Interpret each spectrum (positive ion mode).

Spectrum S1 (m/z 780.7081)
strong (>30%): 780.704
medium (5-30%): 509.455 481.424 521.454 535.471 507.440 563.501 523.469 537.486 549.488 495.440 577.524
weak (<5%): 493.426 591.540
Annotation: Level 3: TG 45:1 | C48H90O6 | [M+NH4]+. Eluted at 10.0 min.
Peaks:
- 780.704 = precursor
- 563.501 = C36H67O4+
- 549.488 = C35H65O4+
- 537.486 = C34H65O4+
- 535.471 = C34H63O4+
- 523.469 = C33H63O4+
- 521.454 = C33H61O4+
- 509.455 = C32H61O4+
- 507.440 = C32H59O4+
- 495.440 = C31H59O4+
- 493.426 = C31H57O4+
- 481.424 = C30H57O4+

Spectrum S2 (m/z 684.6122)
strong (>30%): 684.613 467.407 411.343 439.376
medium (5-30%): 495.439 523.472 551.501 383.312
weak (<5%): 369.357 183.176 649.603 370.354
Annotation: Lipid: TG 38:0 (C41H78O6, [M+NH4]+). Eluted at 9.2 min.
Peaks:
- 684.613 = precursor
- 551.501 = C35H67O4+ loss of C6H15NO2
- 523.472 = C33H63O4+ loss of C8H19NO2
- 495.439 = C31H59O4+ loss of C10H23NO2
- 467.407 = C29H55O4+
- 439.376 = C27H51O4+

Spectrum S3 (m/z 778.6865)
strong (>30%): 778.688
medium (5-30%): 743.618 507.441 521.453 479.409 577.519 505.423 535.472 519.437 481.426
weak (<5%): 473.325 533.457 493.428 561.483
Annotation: triacylglycerol; TG 45:2; C48H88O6; [M+NH4]+. Eluted at 9.8 min.
Peaks:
- 778.688 = precursor
- 577.519 = C37H69O4+
- 535.472 = C34H63O4+
- 533.457 = C34H61O4+
- 521.453 = C33H61O4+
- 519.437 = C33H59O4+
- 507.441 = C32H59O4+
- 505.423 = C32H57O4+
- 493.428 = C31H57O4+
- 481.426 = C30H57O4+
- 479.409 = C30H55O4+

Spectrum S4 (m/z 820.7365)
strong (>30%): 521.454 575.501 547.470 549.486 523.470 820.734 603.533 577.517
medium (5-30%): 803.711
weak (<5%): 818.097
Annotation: Level 3: TG 48:2 | C51H94O6 | [M+NH4]+. Eluted at 10.2 min.
Peaks:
- 820.734 = precursor
- 803.711 = C51H95O6+ loss of NH3
- 603.533 = C39H71O4+
- 577.517 = C37H69O4+
- 575.501 = C37H67O4+
- 549.486 = C35H65O4+
- 547.470 = C35H63O4+
- 523.470 = C33H63O4+
- 521.454 = C33H61O4+

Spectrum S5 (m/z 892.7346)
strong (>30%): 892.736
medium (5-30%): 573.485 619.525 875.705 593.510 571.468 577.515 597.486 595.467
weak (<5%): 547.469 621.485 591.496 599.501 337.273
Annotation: [M+NH4]+ of TG 54:8, C57H94O6 (rule-based lipid annotation). Eluted at 9.8 min.
Peaks:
- 892.736 = precursor
- 621.485 = C41H65O4+
- 619.525 = C39H71O5+
- 599.501 = C39H67O4+
- 597.486 = C39H65O4+
- 591.496 = C37H67O5+
- 577.515 = C37H69O4+
- 573.485 = C37H65O4+
- 547.469 = C35H63O4+
- 337.273 = C21H37O3+

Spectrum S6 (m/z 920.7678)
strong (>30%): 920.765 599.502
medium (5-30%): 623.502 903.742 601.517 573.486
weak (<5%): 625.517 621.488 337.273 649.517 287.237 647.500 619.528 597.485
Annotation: Level 3: TG 56:8 | C59H98O6 | [M+NH4]+. Only the total of carbons and double bonds is known. Eluted at 10.0 min.
Peaks:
- 920.765 = precursor
- 903.742 = C59H99O6+ loss of NH3
- 649.517 = C43H69O4+
- 647.500 = C43H67O4+
- 625.517 = C41H69O4+
- 623.502 = C41H67O4+
- 621.488 = C41H65O4+
- 619.528 = C39H71O5+
- 601.517 = C39H69O4+
- 599.502 = C39H67O4+
- 597.485 = C39H65O4+
- 573.486 = C37H65O4+
- 337.273 = C21H37O3+
- 287.237 = C20H31O+

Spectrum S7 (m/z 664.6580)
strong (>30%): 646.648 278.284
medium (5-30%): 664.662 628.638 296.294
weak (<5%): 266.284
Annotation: Likely formula C43H85NO3 ([M+H]+, ion C43H86NO3+). Likely class: Sphingolipids. Confidence 0.99. Eluted at 9.1 min.
Peaks:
- 664.662 = precursor
- 646.648 = C43H84NO2+ loss of H2O
- 628.638 = C43H82NO+ loss of 2 H2O
- 296.294 = C19H38NO+
- 278.284 = C19H36N+
- 266.284 = C18H36N+

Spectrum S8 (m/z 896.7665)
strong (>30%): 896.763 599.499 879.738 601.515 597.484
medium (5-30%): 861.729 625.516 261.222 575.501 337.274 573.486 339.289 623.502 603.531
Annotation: Level 3: TG 54:6 | C57H98O6 | [M+NH4]+. Eluted at 10.1 min.
Peaks:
- 896.763 = precursor
- 879.738 = C57H99O6+ loss of NH3
- 861.729 = C57H97O5+ loss of H2O + NH3
- 625.516 = C41H69O4+
- 623.502 = C41H67O4+
- 603.531 = C39H71O4+
- 601.515 = C39H69O4+
- 597.484 = C39H65O4+
- 575.501 = C37H67O4+
- 573.486 = C37H65O4+
- 339.289 = C21H39O3+
- 337.274 = C21H37O3+
- 261.222 = C18H29O+

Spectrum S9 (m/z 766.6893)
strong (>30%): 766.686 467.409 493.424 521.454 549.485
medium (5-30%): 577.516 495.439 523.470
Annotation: triacylglycerol; TG 44:1; C47H88O6; [M+NH4]+. Eluted at 9.9 min.
Peaks:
- 766.686 = precursor
- 577.516 = C37H69O4+ loss of C10H23NO2
- 549.485 = C35H65O4+
- 523.470 = C33H63O4+
- 521.454 = C33H61O4+
- 495.439 = C31H59O4+
- 493.424 = C31H57O4+
- 467.409 = C29H55O4+

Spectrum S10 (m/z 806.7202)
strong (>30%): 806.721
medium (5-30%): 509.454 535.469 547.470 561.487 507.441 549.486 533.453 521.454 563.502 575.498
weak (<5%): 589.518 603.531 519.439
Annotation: triacylglycerol; TG 47:2; C50H92O6; [M+NH4]+. Eluted at 10.1 min.
Peaks:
- 806.721 = precursor
- 603.531 = C39H71O4+
- 589.518 = C38H69O4+
- 563.502 = C36H67O4+
- 561.487 = C36H65O4+
- 549.486 = C35H65O4+
- 547.470 = C35H63O4+
- 535.469 = C34H63O4+
- 533.453 = C34H61O4+
- 521.454 = C33H61O4+
- 519.439 = C33H59O4+
- 509.454 = C32H61O4+
- 507.441 = C32H59O4+

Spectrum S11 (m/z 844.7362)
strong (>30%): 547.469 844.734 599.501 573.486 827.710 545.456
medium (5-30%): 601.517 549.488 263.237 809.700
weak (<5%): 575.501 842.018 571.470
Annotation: Lipid: TG 50:4 (C53H94O6, [M+NH4]+). Sum composition; the individual chains are not resolved. Eluted at 10.0 min.
Peaks:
- 844.734 = precursor
- 827.710 = C53H95O6+ loss of NH3
- 809.700 = C53H93O5+ loss of H2O + NH3
- 601.517 = C39H69O4+
- 599.501 = C39H67O4+
- 575.501 = C37H67O4+
- 573.486 = C37H65O4+
- 571.470 = C37H63O4+
- 549.488 = C35H65O4+
- 547.469 = C35H63O4+
- 545.456 = C35H61O4+
- 263.237 = C18H31O+

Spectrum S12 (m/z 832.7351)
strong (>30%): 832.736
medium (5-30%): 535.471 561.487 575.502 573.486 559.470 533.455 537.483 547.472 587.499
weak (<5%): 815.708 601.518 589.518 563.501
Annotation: triacylglycerol; TG 49:3; C52H94O6; [M+NH4]+. Eluted at 10.1 min.
Peaks:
- 832.736 = precursor
- 815.708 = C52H95O6+ loss of NH3
- 601.518 = C39H69O4+
- 589.518 = C38H69O4+
- 575.502 = C37H67O4+
- 573.486 = C37H65O4+
- 563.501 = C36H67O4+
- 561.487 = C36H65O4+
- 559.470 = C36H63O4+
- 547.472 = C35H63O4+
- 535.471 = C34H63O4+
- 533.455 = C34H61O4+

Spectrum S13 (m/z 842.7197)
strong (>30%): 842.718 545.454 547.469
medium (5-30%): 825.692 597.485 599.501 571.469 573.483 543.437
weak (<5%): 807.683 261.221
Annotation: [M+NH4]+ of TG 50:5, C53H92O6 (rule-based lipid annotation). Eluted at 9.8 min.
Peaks:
- 842.718 = precursor
- 825.692 = C53H93O6+ loss of NH3
- 807.683 = C53H91O5+ loss of H2O + NH3
- 599.501 = C39H67O4+
- 597.485 = C39H65O4+
- 571.469 = C37H63O4+
- 547.469 = C35H63O4+
- 545.454 = C35H61O4+
- 543.437 = C35H59O4+
- 261.221 = C18H29O+

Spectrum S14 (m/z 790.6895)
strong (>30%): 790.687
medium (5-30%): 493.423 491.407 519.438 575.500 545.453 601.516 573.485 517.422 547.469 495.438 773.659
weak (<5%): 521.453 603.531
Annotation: [M+NH4]+ of TG 46:3, C49H88O6 (rule-based lipid annotation). Eluted at 9.7 min.
Peaks:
- 790.687 = precursor
- 603.531 = C39H71O4+ loss of C10H21NO2
- 601.516 = C39H69O4+ loss of C10H23NO2
- 575.500 = C37H67O4+
- 573.485 = C37H65O4+
- 547.469 = C35H63O4+
- 545.453 = C35H61O4+
- 519.438 = C33H59O4+
- 517.422 = C33H57O4+
- 495.438 = C31H59O4+
- 493.423 = C31H57O4+
- 491.407 = C31H55O4+

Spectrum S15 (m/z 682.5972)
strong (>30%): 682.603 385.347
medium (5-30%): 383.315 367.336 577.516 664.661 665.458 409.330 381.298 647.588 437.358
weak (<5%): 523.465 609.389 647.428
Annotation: triacylglycerol; TG 38:1; C41H76O6; [M+NH4]+. Sum composition; the individual chains are not resolved. Eluted at 9.0 min.
Peaks:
- 682.603 = precursor
- 577.516 = C37H69O4+ loss of C4H11NO2
- 409.330 = C25H45O4+
- 383.315 = C23H43O4+
- 381.298 = C23H41O4+
- 367.336 = C27H43+

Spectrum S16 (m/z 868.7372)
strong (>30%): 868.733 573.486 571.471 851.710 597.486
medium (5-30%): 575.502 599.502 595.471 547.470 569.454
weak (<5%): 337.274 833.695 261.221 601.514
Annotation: Lipid: TG 52:6 (C55H94O6, [M+NH4]+). Eluted at 9.9 min.
Peaks:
- 868.733 = precursor
- 851.710 = C55H95O6+ loss of NH3
- 599.502 = C39H67O4+
- 597.486 = C39H65O4+
- 595.471 = C39H63O4+
- 575.502 = C37H67O4+
- 573.486 = C37H65O4+
- 571.471 = C37H63O4+
- 569.454 = C37H61O4+
- 547.470 = C35H63O4+
- 337.274 = C21H37O3+
- 261.221 = C18H29O+

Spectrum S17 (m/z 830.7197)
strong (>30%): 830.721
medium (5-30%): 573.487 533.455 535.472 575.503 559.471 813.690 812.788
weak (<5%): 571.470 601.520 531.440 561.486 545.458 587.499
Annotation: Level 3: TG 49:4 | C52H92O6 | [M+NH4]+. Eluted at 9.9 min.
Peaks:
- 830.721 = precursor
- 601.520 = C39H69O4+
- 575.503 = C37H67O4+
- 573.487 = C37H65O4+
- 571.470 = C37H63O4+
- 561.486 = C36H65O4+
- 559.471 = C36H63O4+
- 545.458 = C35H61O4+
- 535.472 = C34H63O4+
- 533.455 = C34H61O4+
- 531.440 = C34H59O4+

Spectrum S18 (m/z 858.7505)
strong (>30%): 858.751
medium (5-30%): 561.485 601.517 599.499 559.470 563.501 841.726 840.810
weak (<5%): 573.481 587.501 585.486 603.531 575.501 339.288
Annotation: Level 3: TG 51:4 | C54H96O6 | [M+NH4]+. Eluted at 10.2 min.
Peaks:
- 858.751 = precursor
- 841.726 = C54H97O6+ loss of NH3
- 603.531 = C39H71O4+
- 601.517 = C39H69O4+
- 599.499 = C39H67O4+
- 587.501 = C38H67O4+
- 585.486 = C38H65O4+
- 575.501 = C37H67O4+
- 563.501 = C36H67O4+
- 561.485 = C36H65O4+
- 559.470 = C36H63O4+
- 339.288 = C21H39O3+

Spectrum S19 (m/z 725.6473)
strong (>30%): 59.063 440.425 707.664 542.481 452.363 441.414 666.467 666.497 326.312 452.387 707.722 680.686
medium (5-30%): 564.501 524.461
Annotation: Not annotated. Eluted at 9.6 min.

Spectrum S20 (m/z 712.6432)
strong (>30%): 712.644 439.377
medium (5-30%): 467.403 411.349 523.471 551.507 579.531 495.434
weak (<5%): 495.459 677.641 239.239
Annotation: [M+NH4]+ of TG 40:0, C43H82O6 (rule-based lipid annotation). Only the total of carbons and double bonds is known. Eluted at 9.6 min.
Peaks:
- 712.644 = precursor
- 579.531 = C37H71O4+ loss of C6H15NO2
- 523.471 = C33H63O4+ loss of C10H23NO2
- 439.377 = C27H51O4+
- 411.349 = C25H47O4+

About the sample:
Sample origin: Homo sapiens
Run details: method: positive mode; clinical group: no significant arthralgia, stayed on therapy; treatment: aromatase inhibitor therapy; time: 3 months; material: serum
Data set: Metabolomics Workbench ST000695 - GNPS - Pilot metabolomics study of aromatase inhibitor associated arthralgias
